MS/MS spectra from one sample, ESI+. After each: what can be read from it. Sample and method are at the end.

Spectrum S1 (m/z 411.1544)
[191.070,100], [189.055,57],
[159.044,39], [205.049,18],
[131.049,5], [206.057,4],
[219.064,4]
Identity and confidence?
Unassigned. RT = 5.4 min

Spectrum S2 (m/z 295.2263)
[277.216,100] (C18H29O2+), [90.977,84],
[81.070,79] (C6H9+), [93.070,66] (C7H9+),
[95.086,54] (C7H11+), [107.086,53] (C8H11+),
[79.055,47] (C6H7+), [109.101,43] (C8H13+),
[97.102,43] (C7H13+), [133.101,41] (C10H13+),
[158.964,39], [83.086,37] (C6H11+),
[125.096,36] (C8H13O+), [121.101,35] (C9H13+),
[135.117,34] (C10H15+), [105.070,31] (C8H9+),
[295.225,31] (C18H31O3+ (precursor)), [119.086,30] (C9H11+),
[147.117,30] (C11H15+), [161.132,29] (C12H17+),
[91.055,27] (C7H7+), [151.112,23] (C10H15O+),
[139.112,20] (C9H15O+), [95.050,20] (C6H7O+),
[111.081,18] (C7H11O+), [83.050,16] (C5H7O+),
[259.205,15] (C18H27O+), [163.112,15] (C11H15O+),
[149.133,15] (C11H17+), [131.086,15] (C10H11+),
[189.112,14], [97.065,13] (C6H9O+),
[123.081,13] (C8H11O+), [137.096,13] (C9H13O+),
[123.117,13] (C9H15+), [99.081,12] (C6H11O+)
Which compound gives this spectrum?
The ion is C18H31O3+. (p = 1.00). RT = 5.4 min

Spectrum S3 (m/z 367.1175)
[335.091,100] (C20H15O5+), [367.117,49] (C21H19O6+ (precursor)),
[307.096,45] (C19H15O4+), [247.075,32] (C17H11O2+),
[275.070,32] (C18H11O3+), [279.101,20] (C18H15O3+),
[219.080,15] (C16H11O+), [289.085,14],
[353.102,11] (C20H17O6+), [265.086,11] (C17H13O3+),
[352.094,10] (C20H16O6+•), [303.065,10] (C19H11O4+),
[231.080,10] (C17H11O+), [293.081,9] (C18H13O4+),
[261.091,7] (C18H13O2+), [339.122,7] (C20H19O5+),
[291.102,6] (C19H15O3+), [263.107,6] (C18H15O2+),
[191.086,6] (C15H11+), [292.073,6],
[308.104,5], [203.086,5] (C16H11+),
[324.062,5], [251.107,5] (C17H15O2+),
[204.094,5], [207.081,5] (C15H11O+),
[320.068,5], [220.089,5]
Identity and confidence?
The ion is C21H19O6+. (p = 1.00). RT = 5.5 min

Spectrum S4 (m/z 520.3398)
[184.073,100] (C5H15NO4P+), [104.107,85] (C5H14NO+),
[86.097,24] (C5H12N+), [520.339,12] (C26H51NO7P+ (precursor)),
[125.000,10] (C2H6O4P+), [502.331,8] (C26H49NO6P+),
[339.315,4], [252.231,4]
What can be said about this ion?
[M+H]+ of LPC 18:2, C26H50NO7P (rule-based lipid annotation). RT = 5.6 min

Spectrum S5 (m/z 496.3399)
[184.073,100] (C5H15NO4P+), [104.107,88] (C5H14NO+),
[86.097,21] (C5H12N+), [496.340,16] (C24H51NO7P+ (precursor)),
[478.327,9], [125.000,7] (C2H6O4P+)
Which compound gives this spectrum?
Fragments are those of a lysophosphatidylcholine. Mass fits LPC 16:0, C24H50NO7P, as [M+H]+. The spectrum gives chain length, not branching or attachment site. RT = 5.8 min

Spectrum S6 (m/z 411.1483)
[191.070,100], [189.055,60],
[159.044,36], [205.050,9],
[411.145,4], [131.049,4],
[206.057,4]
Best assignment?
Unknown. RT = 5.4 min

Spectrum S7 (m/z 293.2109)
[275.200,100] (C18H27O2+), [293.210,19] (C18H29O3+ (precursor)),
[133.101,16] (C10H13+), [105.070,16] (C8H9+),
[257.190,15] (C18H25O+), [147.117,13] (C11H15+),
[81.070,13] (C6H9+), [145.101,13] (C11H13+),
[131.086,11] (C10H11+), [95.086,11] (C7H11+),
[93.070,10] (C7H9+), [107.086,10] (C8H11+),
[119.086,10] (C9H11+), [91.055,9] (C7H7+),
[159.117,8] (C12H15+), [151.112,7] (C10H15O+),
[219.138,7] (C14H19O2+), [109.102,7] (C8H13+),
[121.101,7] (C9H13+), [79.055,7] (C6H7+),
[121.065,6] (C8H9O+), [109.065,5] (C7H9O+),
[163.111,5] (C11H15O+), [239.179,5] (C18H23+),
[173.132,5] (C13H17+), [135.116,4] (C10H15+),
[123.081,4] (C8H11O+), [247.204,4]
Which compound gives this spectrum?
The ion is C18H29O3+. (p = 1.00). RT = 5.6 min

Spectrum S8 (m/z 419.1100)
[189.055,100] (C11H9O3+), [419.110,33] (C22H20NaO7+ (precursor)),
[387.085,33] (C21H16NaO6+), [401.097,27],
[267.023,7], [374.134,7],
[230.912,7], [375.122,7] (C21H20NaO5+),
[327.058,6], [374.738,6],
[395.688,5], [290.031,5],
[118.951,5], [86.011,5]
Which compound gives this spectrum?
The ion is C22H20NaO7+. This ion alone may not settle the call. (p = 0.95). RT = 5.4 min

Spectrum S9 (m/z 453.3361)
[205.159,100] (C14H21O+), [187.148,32] (C14H19+),
[175.148,23] (C13H19+), [145.101,18] (C11H13+),
[119.086,16] (C9H11+), [107.086,15] (C8H11+),
[135.117,14] (C10H15+), [133.101,14] (C10H13+),
[95.086,14] (C7H11+), [159.117,14] (C12H15+),
[201.163,13] (C15H21+), [193.159,13] (C13H21O+),
[161.132,12] (C12H17+), [121.101,10] (C9H13+),
[109.102,10] (C8H13+), [93.070,10] (C7H9+),
[147.117,10] (C11H15+), [81.070,8] (C6H9+),
[131.086,8] (C10H11+), [213.164,8] (C16H21+),
[149.132,7] (C11H17+), [105.070,7] (C8H9+),
[173.132,7] (C13H17+), [177.164,6] (C13H21+),
[259.170,6] (C17H23O2+), [189.164,5] (C14H21+),
[453.337,5] (C30H45O3+ (precursor)), [215.179,5] (C16H23+),
[407.331,5] (C29H43O+), [241.196,5] (C18H25+),
[171.117,5] (C13H15+), [123.117,4] (C9H15+),
[163.148,4] (C12H19+), [199.149,4] (C15H19+),
[435.328,4] (C30H43O2+)
Which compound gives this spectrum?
The ion is C30H45O3+. (p = 1.00). RT = 5.5 min

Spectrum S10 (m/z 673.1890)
[229.047,100] (C11H10NaO4+), [673.189,79] (C34H34NaO13+ (precursor)),
[260.066,45] (C12H13NaO5+•), [435.105,32] (C22H20NaO8+),
[230.055,31] (C11H11NaO4+•), [391.116,15] (C21H20NaO6+),
[641.162,11], [436.112,10],
[467.129,6] (C32H19O4+), [629.197,6],
[245.043,5] (C11H10NaO5+), [216.076,5],
[377.100,4] (C20H18NaO6+)
Which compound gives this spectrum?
Likely formula C34H34O13 ([M+Na]+, ion C34H34NaO13+). Likely class: Benzene and substituted derivatives. (p = 0.93). RT = 5.6 min

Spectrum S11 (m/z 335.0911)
[335.091,100] (C20H15O5+ (precursor)), [275.070,77] (C18H11O3+),
[247.075,73] (C17H11O2+), [219.080,41] (C16H11O+),
[307.096,31] (C19H15O4+), [191.085,22] (C15H11+),
[279.101,21] (C18H15O3+), [207.080,19] (C15H11O+),
[293.080,11], [303.066,9] (C19H11O4+),
[265.086,8] (C17H13O3+), [190.078,8],
[248.083,6], [267.103,4]
What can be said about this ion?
The ion is C20H15O5+. (p = 1.00). RT = 5.5 min

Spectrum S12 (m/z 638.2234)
[177.055,100] (C10H9O3+), [191.070,83] (C11H11O3+),
[365.102,52] (C21H17O6+), [149.060,33] (C9H9O2+),
[209.081,28] (C11H13O4+), [289.086,21] (C19H13O3+),
[337.107,19] (C20H17O5+), [207.065,19] (C11H11O4+),
[305.080,18] (C19H13O4+), [333.075,17],
[277.087,10] (C18H13O3+), [383.113,10] (C21H19O7+),
[347.092,9] (C21H15O5+), [159.044,8] (C10H7O2+),
[179.071,7] (C10H11O3+), [397.129,7] (C22H21O7+),
[175.039,6] (C10H7O3+), [205.049,5] (C11H9O4+),
[351.086,5] (C20H15O6+), [249.091,5] (C17H13O2+),
[233.044,4] (C12H9O5+), [589.168,4]
Which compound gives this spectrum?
Likely formula C33H32O12 ([M+NH4]+, ion C33H36NO12+). (p = 0.91). RT = 5.5 min

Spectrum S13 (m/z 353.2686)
[261.221,100] (C18H29O+), [81.070,98] (C6H9+),
[95.086,77] (C7H11+), [121.101,55] (C9H13+),
[93.070,53] (C7H9+), [135.117,49] (C10H15+),
[109.102,47] (C8H13+), [107.086,40] (C8H11+),
[243.210,39] (C18H27+), [79.055,33] (C6H7+),
[149.132,32] (C11H17+), [173.132,32] (C13H17+),
[163.148,28] (C12H19+), [159.117,28] (C12H15+),
[131.086,27] (C10H11+), [145.101,27] (C11H13+),
[133.101,24] (C10H13+), [123.117,24] (C9H15+),
[147.117,23] (C11H15+), [161.132,22] (C12H17+),
[105.070,22] (C8H9+), [119.086,19] (C9H11+),
[187.149,17] (C14H19+), [91.055,16] (C7H7+),
[353.269,14] (C21H37O4+ (precursor)), [335.258,12] (C21H35O3+),
[137.133,11] (C10H17+), [117.070,9] (C9H9+),
[83.086,9] (C6H11+), [177.164,9] (C13H21+),
[261.090,8], [310.013,6],
[151.149,6] (C11H19+), [233.226,6] (C17H29+),
[137.096,6] (C9H13O+), [175.149,5] (C13H19+)
Identity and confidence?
The ion is C21H37O4+. Likely class: Fatty Acyls. (p = 1.00). RT = 5.6 min

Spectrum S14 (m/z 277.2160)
[93.070,100] (C7H9+), [135.117,96] (C10H15+),
[277.216,67] (C18H29O2+ (precursor)), [107.086,63] (C8H11+),
[121.101,61] (C9H13+), [79.055,53] (C6H7+),
[149.132,45] (C11H17+), [81.070,32] (C6H9+),
[95.086,25] (C7H11+), [133.101,23] (C10H13+),
[91.055,21] (C7H7+), [109.101,21] (C8H13+),
[119.086,14] (C9H11+), [147.117,11] (C11H15+),
[105.070,11] (C8H9+), [83.086,10] (C6H11+),
[163.148,9] (C12H19+), [161.133,9] (C12H17+),
[235.169,8], [212.946,8],
[159.117,7] (C12H15+), [145.101,7] (C11H13+),
[131.086,7] (C10H11+), [95.049,7] (C6H7O+),
[221.153,6] (C14H21O2+), [97.101,6] (C7H13+),
[171.117,6], [230.956,5],
[123.117,5] (C9H15+), [259.206,5] (C18H27O+),
[84.960,5], [143.085,5] (C11H11+),
[185.132,5], [149.096,4] (C10H13O+),
[241.195,4] (C18H25+), [117.070,4] (C9H9+)
Which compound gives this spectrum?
The ion is C18H29O2+. (p = 1.00). RT = 5.7 min

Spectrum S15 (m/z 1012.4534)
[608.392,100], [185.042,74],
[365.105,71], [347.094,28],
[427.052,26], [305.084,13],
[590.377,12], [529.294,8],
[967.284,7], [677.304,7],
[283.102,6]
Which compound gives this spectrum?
Unknown. RT = 5.2 min

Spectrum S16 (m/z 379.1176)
[379.117,100] (C22H19O6+ (precursor)), [240.078,28] (C15H12O3+•),
[319.096,28], [347.091,28] (C21H15O5+),
[139.039,21] (C7H7O3+), [277.086,20] (C18H13O3+),
[279.102,14] (C18H15O3+), [315.065,13] (C20H11O4+),
[153.054,12] (C8H9O3+), [287.070,12] (C19H11O3+),
[259.074,11], [291.100,11],
[231.080,8], [253.085,6] (C16H13O3+),
[189.054,6] (C11H9O3+), [203.086,4] (C16H11+),
[351.123,4] (C21H19O5+), [364.093,3],
[219.080,3] (C16H11O+), [359.171,3],
[305.083,2], [276.078,2],
[107.013,2], [250.830,2],
[203.068,2], [301.085,2],
[278.153,2], [277.951,2],
[126.989,2]
What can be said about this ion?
The ion is C22H19O6+. (p = 0.92). RT = 5.4 min

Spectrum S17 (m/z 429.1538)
[191.070,100] (C11H11O3+), [159.044,30] (C10H7O2+),
[397.128,29] (C22H21O7+), [189.055,29] (C11H9O3+),
[221.081,28] (C12H13O4+), [190.062,25] (C11H10O3+•),
[365.102,23] (C21H17O6+), [161.060,6] (C10H9O2+),
[347.091,5] (C21H15O5+), [175.039,5] (C10H7O3+),
[193.086,5] (C11H13O3+)
Which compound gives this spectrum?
Likely formula C23H24O8 ([M+H]+, ion C23H25O8+). (p = 0.88). RT = 5.4 min.
Possible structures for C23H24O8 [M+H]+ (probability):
0.18 COC(=O)C=Cc1ccc(OCOc2ccc(C=CC(=O)OC)cc2OC)c(OC)c1
0.07 COC(=O)C=Cc1cc(OC)c2c(c1)C(C(=O)OC)C(c1ccc(OC)c(OC)c1)O2
0.75 something else

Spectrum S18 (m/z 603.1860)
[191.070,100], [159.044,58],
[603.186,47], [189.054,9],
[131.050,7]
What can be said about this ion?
Unknown. RT = 5.4 min

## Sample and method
Organism or sample type: Stachytarpheta cayennensis
MS platform: Q Exactive
Extract: methanol-water (4:1)
Latitude and longitude as deposited: 21.63 N, 158.04 W
Method: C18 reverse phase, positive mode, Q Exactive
Material: plant
Project: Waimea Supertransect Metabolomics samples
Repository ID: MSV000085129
